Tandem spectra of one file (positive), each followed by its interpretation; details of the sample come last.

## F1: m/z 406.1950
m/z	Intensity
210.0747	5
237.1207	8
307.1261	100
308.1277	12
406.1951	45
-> Ion C18H29N3NaO6+, likely [M+Na]+ of C18H29N3O6; structure open. RT = 387 s.
Peak formulas, by exact mass: 210.0747 C10H12NO4+ | 237.1207 C10H18N2NaO3+ | 406.1951 C18H29N3NaO6+ precursor

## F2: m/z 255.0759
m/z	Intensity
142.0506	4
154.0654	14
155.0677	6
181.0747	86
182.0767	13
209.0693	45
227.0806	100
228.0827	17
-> Ion C14H11N2O3+, likely [M+H]+ of C14H10N2O3; structure open. RT = 421 s.
Peak formulas, by exact mass: 154.0654 C11H8N+ | 181.0747 C12H9N2+ (C2H2O3 lost) | 209.0693 C13H9N2O+ (CH2O2 lost) | 227.0806 C13H11N2O2+ (CO lost)
Structure candidates for C14H10N2O3 [M+H]+, most likely first: 9H-Pyrido(3,4-b)indole-3-carboxylic acid, 1-acetyl-, CC(=O)c1nc(C(=O)O)cc2c1[nH]c1ccccc12: 0.15 | O=C(O)c1cc2c([nH]c3ccccc32)c(C=CO)n1 (in silico): 0.10 | something else: 0.75

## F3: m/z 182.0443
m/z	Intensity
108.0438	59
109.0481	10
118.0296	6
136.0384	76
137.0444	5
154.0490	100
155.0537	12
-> Ion C8H8NO4+, likely [M+H]+ of C8H7NO4; structure open. RT = 489 s.
Peak formulas, by exact mass: 108.0438 C6H6NO+ (C2H2O3 lost) | 136.0384 C7H6NO2+ (CH2O2 lost) | 154.0490 C7H8NO3+ (CO lost)

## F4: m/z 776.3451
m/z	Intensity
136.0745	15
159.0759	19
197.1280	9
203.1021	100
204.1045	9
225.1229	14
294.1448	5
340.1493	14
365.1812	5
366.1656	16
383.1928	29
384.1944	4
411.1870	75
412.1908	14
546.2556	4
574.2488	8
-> Ion C35H50N7O13+, likely [M+H]+ of C35H49N7O13; structure open. RT = 425 s.
Peak formulas, by exact mass: 136.0745 C8H10NO+ | 159.0759 C6H11N2O3+ | 197.1280 C10H17N2O2+ | 225.1229 C11H17N2O3+ | 365.1812 C17H25N4O5+
Structure candidates for C35H49N7O13 [M+H]+, most likely first: CC(C)CC(NC(=O)C1CCC(=O)N1)C(=O)NC(CC(=O)O)C(=O)NC(C)C(=O)NC(Cc1ccc(O)cc1)C(=O)N1CCCC1C(=O)NC(CO)C(=O)O (in silico): 0.10 | something else: 0.90

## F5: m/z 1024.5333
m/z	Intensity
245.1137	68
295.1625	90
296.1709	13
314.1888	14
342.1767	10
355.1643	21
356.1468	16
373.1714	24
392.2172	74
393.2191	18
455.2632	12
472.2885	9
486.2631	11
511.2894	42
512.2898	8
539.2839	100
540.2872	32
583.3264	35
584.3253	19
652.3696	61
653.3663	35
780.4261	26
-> Unknown. RT = 473 s

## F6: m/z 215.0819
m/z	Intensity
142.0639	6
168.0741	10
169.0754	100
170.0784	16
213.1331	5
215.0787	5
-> Ion C12H11N2O2+, likely [M+H]+ of C12H10N2O2; structure open. RT = 470 s.
Peak formulas, by exact mass: 142.0639 C10H8N+ (C2H3NO2 lost) | 169.0754 C11H9N2+ (CH2O2 lost) | 215.0787 C12H11N2O2+ precursor
Structure candidates for C12H10N2O2 [M+H]+, most likely first: 4,9-dihydro-3H-pyrido[3,4-b]indole-3-carboxylic acid, O=C(O)C1Cc2c([nH]c3ccccc23)C=N1: 0.14 | 1H-perimidin-2-ylmethanediol, OC(O)C1=Nc2cccc3cccc(c23)N1: 0.04 | 3,6-dihydropyrrolo[3,2-e]indol-2-ylmethyl formate, O=COCc1cc2c(ccc3[nH]ccc32)[nH]1: 0.03 | something else: 0.79

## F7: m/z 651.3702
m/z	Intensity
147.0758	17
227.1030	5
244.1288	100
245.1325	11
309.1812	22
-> Ion formula C31H51N6O9+; adduct and structure open. RT = 411 s.
Peak formulas, by exact mass: 147.0758 C5H11N2O3+ | 227.1030 C11H11N6+ | 244.1288 C10H18N3O4+ | 309.1812 C17H21N6+

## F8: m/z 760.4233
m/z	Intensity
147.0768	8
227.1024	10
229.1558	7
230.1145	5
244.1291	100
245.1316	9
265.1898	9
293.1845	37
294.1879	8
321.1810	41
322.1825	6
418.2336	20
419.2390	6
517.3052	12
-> No confident match or formula. RT = 390 s

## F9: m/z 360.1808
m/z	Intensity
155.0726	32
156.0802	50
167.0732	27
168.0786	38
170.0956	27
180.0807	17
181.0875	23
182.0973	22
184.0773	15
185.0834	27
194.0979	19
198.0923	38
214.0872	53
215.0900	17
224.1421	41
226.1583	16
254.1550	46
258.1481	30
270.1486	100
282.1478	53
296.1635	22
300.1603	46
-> Ion C20H26NO5+, likely [M+H]+ of C20H25NO5; structure open. RT = 445 s.
Peak formulas, by exact mass: 155.0726 C11H9N+• | 156.0802 C11H10N+ | 170.0956 C12H12N+ | 180.0807 C13H10N+ | 181.0875 C13H11N+• | 185.0834 C12H11NO+• | 224.1421 C16H18N+ | 226.1583 C16H20N+ | 258.1481 C16H20NO2+ | 270.1486 C17H20NO2+ (C3H6O3 lost) | 282.1478 C18H20NO2+ (C2H6O3 lost) | 296.1635 C19H22NO2+ (CH2O2 + H2O lost)

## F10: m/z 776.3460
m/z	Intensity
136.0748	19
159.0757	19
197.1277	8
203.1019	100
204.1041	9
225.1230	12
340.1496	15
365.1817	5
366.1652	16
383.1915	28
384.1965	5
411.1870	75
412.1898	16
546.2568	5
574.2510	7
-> Ion C35H50N7O13+, likely [M+H]+ of C35H49N7O13; structure open. RT = 427 s.
Peak formulas, by exact mass: 136.0748 C8H10NO+ | 159.0757 C6H11N2O3+ | 197.1277 C10H17N2O2+ | 203.1019 C8H15N2O4+ | 225.1230 C11H17N2O3+ | 383.1915 C17H27N4O6+ | 574.2510 C32H36N3O7+
Structure candidates for C35H49N7O13 [M+H]+, most likely first: CC(C)CC(NC(=O)C1CCC(=O)N1)C(=O)NC(CC(=O)O)C(=O)NC(C)C(=O)NC(Cc1ccc(O)cc1)C(=O)N1CCCC1C(=O)NC(CO)C(=O)O (in silico): 0.10 | something else: 0.90

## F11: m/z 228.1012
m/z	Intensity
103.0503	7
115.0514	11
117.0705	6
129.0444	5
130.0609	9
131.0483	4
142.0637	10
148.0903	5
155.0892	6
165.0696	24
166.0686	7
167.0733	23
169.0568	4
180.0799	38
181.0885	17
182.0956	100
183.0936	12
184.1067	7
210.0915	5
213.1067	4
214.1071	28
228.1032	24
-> Ion C14H14NO2+, likely [M+H]+ of C14H13NO2; structure open. RT = 414 s.
Peak formulas, by exact mass: 131.0483 C9H7O+ (C5H7NO lost) | 142.0637 C10H8N+ (C4H6O2 lost) | 165.0696 C13H9+ (CH5NO2 lost) | 180.0799 C13H10N+ (CH4O2 lost) | 181.0885 C13H11N+• | 182.0956 C13H12N+ (CH2O2 lost) | 228.1032 C14H14NO2+ precursor
Structure candidates for C14H13NO2 [M+H]+, most likely first: 2-(2-anilinophenyl)acetic acid, O=C(O)Cc1ccccc1Nc1ccccc1: 0.42 | 1,2,3,4-tetrahydrobenzo[f]quinoline-3-carboxylic acid, O=C(O)C1CCc2c(ccc3ccccc23)N1: 0.05 | something else: 0.53

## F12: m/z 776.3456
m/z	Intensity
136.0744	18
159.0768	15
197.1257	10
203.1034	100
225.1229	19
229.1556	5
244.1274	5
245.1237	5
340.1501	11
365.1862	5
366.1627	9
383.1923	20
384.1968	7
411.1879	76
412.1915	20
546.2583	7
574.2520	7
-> Ion C35H50N7O13+, likely [M+H]+ of C35H49N7O13; structure open. RT = 465 s.
Peak formulas, by exact mass: 136.0744 C8H10NO+ | 203.1034 C9H11N6+ | 225.1229 C11H17N2O3+ | 244.1274 C10H18N3O4+ | 245.1237 C9H17N4O4+ | 574.2520 C32H36N3O7+
Structure candidates for C35H49N7O13 [M+H]+, most likely first: CC(C)CC(NC(=O)C1CCC(=O)N1)C(=O)NC(CC(=O)O)C(=O)NC(C)C(=O)NC(Cc1ccc(O)cc1)C(=O)N1CCCC1C(=O)NC(CO)C(=O)O (in silico): 0.10 | something else: 0.90

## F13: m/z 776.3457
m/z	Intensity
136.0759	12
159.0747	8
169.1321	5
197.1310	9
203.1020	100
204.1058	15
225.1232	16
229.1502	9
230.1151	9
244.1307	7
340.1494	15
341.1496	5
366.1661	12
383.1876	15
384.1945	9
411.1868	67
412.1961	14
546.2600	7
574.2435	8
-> Ion C35H50N7O13+, likely [M+H]+ of C35H49N7O13; structure open. Likely class: Polypeptides. RT = 463 s.
Peak formulas, by exact mass: 136.0759 C8H10NO+ | 169.1321 C9H17N2O+ | 197.1310 C15H17+ | 203.1020 C8H15N2O4+ | 225.1232 C11H17N2O3+ | 366.1661 C18H20N7O2+ | 383.1876 C12H27N6O8+ | 546.2600 C19H40N5O13+
Structure candidates for C35H49N7O13 [M+H]+, most likely first: CC(C)CC(NC(=O)C1CCC(=O)N1)C(=O)NC(CC(=O)O)C(=O)NC(C)C(=O)NC(Cc1ccc(O)cc1)C(=O)N1CCCC1C(=O)NC(CO)C(=O)O (in silico): 0.10 | something else: 0.90

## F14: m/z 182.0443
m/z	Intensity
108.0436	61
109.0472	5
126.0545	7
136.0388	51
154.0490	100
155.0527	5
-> Ion C8H8NO4+, likely [M+H]+ of C8H7NO4; structure open. RT = 488 s.
Peak formulas, by exact mass: 108.0436 C6H6NO+ (C2H2O3 lost) | 126.0545 C6H8NO2+ (C2O2 lost) | 136.0388 C7H6NO2+ (CH2O2 lost) | 154.0490 C7H8NO3+ (CO lost)

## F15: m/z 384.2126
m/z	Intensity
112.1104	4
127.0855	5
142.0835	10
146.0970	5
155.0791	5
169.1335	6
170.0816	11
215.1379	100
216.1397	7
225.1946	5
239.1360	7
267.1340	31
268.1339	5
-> Ion C18H30N3O6+, likely [M+H]+ of C18H29N3O6; structure open. RT = 384 s.
Peak formulas, by exact mass: 127.0855 C6H11N2O+ | 169.1335 C9H17N2O+ | 215.1379 C10H19N2O3+ | 225.1946 C13H25N2O+

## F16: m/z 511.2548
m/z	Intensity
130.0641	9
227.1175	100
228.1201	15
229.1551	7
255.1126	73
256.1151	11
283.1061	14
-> Ion C27H35N4O6+, likely [M+H]+ of C27H34N4O6; structure open. RT = 389 s.
Peak formulas, by exact mass: 130.0641 C9H8N+ | 227.1175 C14H15N2O+ | 255.1126 C15H15N2O2+ | 283.1061 C16H15N2O3+

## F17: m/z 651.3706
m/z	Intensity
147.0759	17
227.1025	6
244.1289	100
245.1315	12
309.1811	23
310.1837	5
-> Ion formula C31H51N6O9+; adduct and structure open. RT = 412 s.
Peak formulas, by exact mass: 147.0759 C5H11N2O3+ | 244.1289 C10H18N3O4+ | 309.1811 C17H21N6+

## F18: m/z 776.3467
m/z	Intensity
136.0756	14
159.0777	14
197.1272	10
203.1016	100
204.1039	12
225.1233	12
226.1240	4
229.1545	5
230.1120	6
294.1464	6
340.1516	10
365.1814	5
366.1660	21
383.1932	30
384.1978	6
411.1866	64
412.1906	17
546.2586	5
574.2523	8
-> Ion C35H50N7O13+, likely [M+H]+ of C35H49N7O13; structure open. RT = 420 s.
Peak formulas, by exact mass: 136.0756 C8H10NO+ | 159.0777 C9H9N3+• | 197.1272 C10H17N2O2+ | 203.1016 C8H15N2O4+ | 225.1233 C11H17N2O3+ | 229.1545 C11H21N2O3+ | 230.1120 C9H16N3O4+ | 366.1660 C18H20N7O2+ | 411.1866 C18H27N4O7+ | 574.2523 C32H36N3O7+
Structure candidates for C35H49N7O13 [M+H]+, most likely first: CC(C)CC(NC(=O)C1CCC(=O)N1)C(=O)NC(CC(=O)O)C(=O)NC(C)C(=O)NC(Cc1ccc(O)cc1)C(=O)N1CCCC1C(=O)NC(CO)C(=O)O (in silico): 0.10 | something else: 0.90

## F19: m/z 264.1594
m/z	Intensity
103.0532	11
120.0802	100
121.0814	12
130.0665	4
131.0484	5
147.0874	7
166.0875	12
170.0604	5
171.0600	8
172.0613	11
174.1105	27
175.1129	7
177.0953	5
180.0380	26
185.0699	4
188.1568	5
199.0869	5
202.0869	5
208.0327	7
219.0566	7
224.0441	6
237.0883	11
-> Ion C15H22NO3+, likely [M+H]+ of C15H21NO3; structure open. RT = 460 s.
Peak formulas, by exact mass: 103.0532 C8H7+ | 120.0802 C8H10N+ | 131.0484 C9H7O+

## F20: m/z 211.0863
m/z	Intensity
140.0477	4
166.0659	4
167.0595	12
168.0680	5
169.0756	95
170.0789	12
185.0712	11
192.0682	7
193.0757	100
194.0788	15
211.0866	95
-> [M+H]+, C13H10N2O, CC(=O)c1nccc2c1[nH]c1ccccc12, 1-acetyl beta carboline [level 2]. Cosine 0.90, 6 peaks. RT = 438 s.
Peak formulas, by exact mass: 167.0595 C11H7N2+ (C2H4O lost) | 169.0756 C11H9N2+ (C2H2O lost) | 193.0757 C13H9N2+ (H2O lost) | 211.0866 C13H11N2O+ precursor

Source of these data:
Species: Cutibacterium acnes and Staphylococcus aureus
MS platform: maXis
Study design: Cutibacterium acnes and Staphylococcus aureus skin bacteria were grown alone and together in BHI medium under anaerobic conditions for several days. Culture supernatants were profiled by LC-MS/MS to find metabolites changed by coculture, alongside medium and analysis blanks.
This injection: medium: BHI broth, anaerobic; treatment: coculture; time: day 6; extract: methanol-water (4:1); material: culture supernatant; strain: KPA171202 and JE2
Study: C.acnes and S.aureus BHI coculture
